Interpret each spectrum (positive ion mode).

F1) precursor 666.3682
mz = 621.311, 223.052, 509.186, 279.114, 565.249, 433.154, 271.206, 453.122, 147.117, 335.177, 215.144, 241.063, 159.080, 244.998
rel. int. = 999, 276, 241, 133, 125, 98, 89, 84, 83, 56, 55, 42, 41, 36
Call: No confident match or formula. tR 507 s.

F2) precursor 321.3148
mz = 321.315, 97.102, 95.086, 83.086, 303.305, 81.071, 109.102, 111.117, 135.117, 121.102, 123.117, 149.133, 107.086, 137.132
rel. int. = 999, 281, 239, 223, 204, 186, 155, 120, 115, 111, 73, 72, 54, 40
assignment = precursor, C7H13+, C7H11+, C6H11+, C22H39+ (H2O lost), C6H9+, C8H13+, C8H15+, -, -, C9H15+, C11H17+, C8H11+, C10H17+
Call: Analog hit: FA 18:1 | [M+H-H2O]+ | delta +56.0626 | +C4H8. Ion formula C22H41O+. Suggests C4H8 more (longer chain). tR 498 s.

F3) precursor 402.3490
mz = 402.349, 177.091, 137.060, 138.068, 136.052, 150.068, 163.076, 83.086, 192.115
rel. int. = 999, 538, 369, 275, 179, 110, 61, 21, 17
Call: Not annotated. tR 540 s.

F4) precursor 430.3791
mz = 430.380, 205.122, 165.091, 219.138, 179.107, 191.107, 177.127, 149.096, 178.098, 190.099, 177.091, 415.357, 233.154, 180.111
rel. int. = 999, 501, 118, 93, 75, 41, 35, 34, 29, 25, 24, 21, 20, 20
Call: No confident match or formula. tR 552 s.

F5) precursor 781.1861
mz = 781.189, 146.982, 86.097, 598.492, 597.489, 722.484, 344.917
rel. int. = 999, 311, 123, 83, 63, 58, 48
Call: Unknown. tR 541 s.

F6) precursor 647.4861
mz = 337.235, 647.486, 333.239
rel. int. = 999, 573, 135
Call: No confident match or formula. tR 466 s.

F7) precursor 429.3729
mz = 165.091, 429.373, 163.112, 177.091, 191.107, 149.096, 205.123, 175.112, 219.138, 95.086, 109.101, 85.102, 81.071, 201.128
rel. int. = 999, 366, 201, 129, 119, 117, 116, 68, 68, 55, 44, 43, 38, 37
assignment = C10H13O2+, precursor, C11H15O+, C11H13O2+, C12H15O2+, C10H13O+, C13H17O2+, C12H15O+, C14H19O2+, C7H11+, C8H13+, C6H13+, -, -
Call: Ion formula C29H49O2+; adduct and structure open. Likely class: Prenol lipids. (p = 0.96). tR 536 s.

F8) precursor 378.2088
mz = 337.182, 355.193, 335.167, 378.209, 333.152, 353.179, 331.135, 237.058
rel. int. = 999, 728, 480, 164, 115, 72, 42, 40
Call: No annotation. tR 470 s.

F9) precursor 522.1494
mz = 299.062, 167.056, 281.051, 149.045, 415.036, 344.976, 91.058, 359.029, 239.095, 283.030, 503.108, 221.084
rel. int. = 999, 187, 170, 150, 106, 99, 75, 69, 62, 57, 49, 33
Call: No annotation. tR 559 s.

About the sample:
Sample origin: Mus musculus
Mass spectrometer: Q Exactive
Sample: treatment: iron-deficient diet; material: feces; method: C18 reverse phase, ESI positive, Q Exactive, microflow; extract: methanol-water (4:1); health: healthy; time: day 0
Dataset: 09182020 Mouse diet study microflow
Tags: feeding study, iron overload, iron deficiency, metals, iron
